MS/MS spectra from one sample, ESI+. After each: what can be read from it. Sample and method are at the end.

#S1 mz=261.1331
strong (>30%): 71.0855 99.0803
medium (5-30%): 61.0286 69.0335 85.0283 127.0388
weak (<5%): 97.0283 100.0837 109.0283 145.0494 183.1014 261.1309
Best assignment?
Composition C12H21O6+; not identified further. Estimated probability 1.00. Elutes at 3.8 min.
Peak formulas, by exact mass: 61.0286 C2H5O2+; 69.0335 C4H5O+; 71.0855 C5H11+; 85.0283 C4H5O2+; 97.0283 C5H5O2+; 99.0803 C6H11O+; 127.0388 C6H7O3+; 145.0494 C6H9O4+; 261.1309 precursor

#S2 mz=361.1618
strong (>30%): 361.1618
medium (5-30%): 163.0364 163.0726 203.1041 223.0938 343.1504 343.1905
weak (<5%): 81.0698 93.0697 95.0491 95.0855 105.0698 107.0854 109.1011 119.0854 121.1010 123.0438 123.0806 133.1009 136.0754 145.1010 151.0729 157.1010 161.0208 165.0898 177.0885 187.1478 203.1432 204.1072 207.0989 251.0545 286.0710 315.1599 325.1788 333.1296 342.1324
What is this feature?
Likely formula C18H26O6 ([M+Na]+, ion C18H26NaO6+). Estimated probability 0.92. Elutes at 3.8 min.
Peak formulas, by exact mass: 81.0698 C6H9+; 93.0697 C7H9+; 95.0491 C6H7O+; 95.0855 C7H11+; 105.0698 C8H9+; 107.0854 C8H11+; 109.1011 C8H13+; 119.0854 C9H11+; 121.1010 C9H13+; 123.0438 C7H7O2+; 123.0806 C8H11O+; 133.1009 C10H13+; 145.1010 C11H13+; 151.0729 C7H12NaO2+; 157.1010 C12H13+; 161.0208 C7H6NaO3+; 163.0364 C7H8NaO3+; 163.0726 C8H12NaO2+; 177.0885 C9H14NaO2+; 187.1478 C14H19+; 203.1041 C11H16NaO2+; 203.1432 C14H19O+; 207.0989 C10H16NaO3+; 223.0938 C10H16NaO4+; 333.1296 C16H22NaO6+ loss of C2H4; 343.1504 C18H24NaO5+ loss of H2O; 361.1618 precursor

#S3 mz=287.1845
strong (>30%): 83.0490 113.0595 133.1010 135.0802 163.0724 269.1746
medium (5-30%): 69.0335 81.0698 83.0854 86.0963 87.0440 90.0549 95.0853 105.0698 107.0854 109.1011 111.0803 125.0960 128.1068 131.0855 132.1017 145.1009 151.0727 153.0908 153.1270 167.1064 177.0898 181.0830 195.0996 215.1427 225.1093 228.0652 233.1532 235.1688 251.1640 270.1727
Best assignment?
Ion C15H27O5+; neutral C15H26O5, RDBE 3; structure open. Elutes at 3.7 min.
Peak formulas, by exact mass: 69.0335 C4H5O+; 81.0698 C6H9+; 83.0490 C5H7O+; 83.0854 C6H11+; 87.0440 C4H7O2+; 95.0853 C7H11+; 105.0698 C8H9+; 107.0854 C8H11+; 109.1011 C8H13+; 111.0803 C7H11O+; 113.0595 C6H9O2+; 125.0960 C8H13O+; 131.0855 C10H11+; 133.1010 C10H13+; 135.0802 C9H11O+; 145.1009 C11H13+; 153.0908 C9H13O2+; 153.1270 C10H17O+; 167.1064 C10H15O2+; 215.1427 C15H19O+ loss of H8O4; 233.1532 C15H21O2+ loss of 3 H2O; 251.1640 C15H23O3+ loss of 2 H2O; 269.1746 C15H25O4+ loss of H2O

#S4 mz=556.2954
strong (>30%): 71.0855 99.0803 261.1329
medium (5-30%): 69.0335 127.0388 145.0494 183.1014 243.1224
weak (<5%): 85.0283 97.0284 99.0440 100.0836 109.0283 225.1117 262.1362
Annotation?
Likely formula C24H42O13 ([M+NH4]+, ion C24H46NO13+). Likely class: Saccharolipids. Estimated probability 0.99. Elutes at 3.8 min.
Peak formulas, by exact mass: 69.0335 C4H5O+; 71.0855 C5H11+; 99.0803 C6H11O+; 127.0388 C6H7O3+; 145.0494 C6H9O4+; 183.1014 C10H15O3+; 243.1224 C12H19O5+; 261.1329 C12H21O6+
Chance of each structure for C24H42O13 [M+NH4]+: CCC(C)CC(=O)OC1C(CO)OC(OC2(CO)OC(CO)C(O)C2O)C(OC(=O)CC(C)CC)C1O 8%; CCCCCC(=O)OC1C(O)OC(COC2OC(CO)C(OC(=O)CCCCC)C(O)C2O)C(O)C1O 4%; CCCCCC(=O)OCC1OC(OC2OC(COC(=O)CCCCC)C(O)C(O)C2O)C(O)C(O)C1O 4%; CCCCCC(=O)OC1C(O)C(O)OC(COC2OC(CO)C(O)C(OC(=O)CCCCC)C2O)C1O 3%; not listed 81%

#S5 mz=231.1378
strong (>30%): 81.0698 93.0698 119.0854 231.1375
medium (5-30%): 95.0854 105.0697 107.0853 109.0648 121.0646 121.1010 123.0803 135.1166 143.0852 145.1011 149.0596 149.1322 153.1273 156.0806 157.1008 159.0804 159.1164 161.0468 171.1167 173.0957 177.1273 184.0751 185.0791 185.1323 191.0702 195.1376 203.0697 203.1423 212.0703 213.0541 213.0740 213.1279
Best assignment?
Composition C15H19O2+; not identified further. Estimated probability 1.00. Elutes at 3.8 min.
Peak formulas, by exact mass: 81.0698 C6H9+; 93.0698 C7H9+; 95.0854 C7H11+; 105.0697 C8H9+; 107.0853 C8H11+; 109.0648 C7H9O+; 119.0854 C9H11+; 121.0646 C8H9O+; 121.1010 C9H13+; 123.0803 C8H11O+; 135.1166 C10H15+ loss of C5H4O2; 143.0852 C11H11+ loss of C4H8O2; 145.1011 C11H13+ loss of C4H6O2; 149.0596 C9H9O2+ loss of C6H10; 149.1322 C11H17+ loss of C4H2O2; 157.1008 C12H13+ loss of C3H6O2; 159.0804 C11H11O+ loss of C4H8O; 159.1164 C12H15+ loss of C3H4O2; 171.1167 C13H15+ loss of C2H4O2; 173.0957 C12H13O+ loss of C3H6O; 177.1273 C12H17O+ loss of C3H2O; 185.1323 C14H17+ loss of CH2O2; 203.1423 C14H19O+ loss of CO; 213.1279 C15H17O+ loss of H2O; 231.1375 precursor

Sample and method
Source: Alternaria
Acquired on: Q Exactive
Time: 3 weeks
Extract: ethyl acetate
Method: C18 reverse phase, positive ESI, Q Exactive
Material: fungal culture extract
Dataset: Chemical and Genetic Fungal Diversity
Tags: LCMS, ALTERNARIA
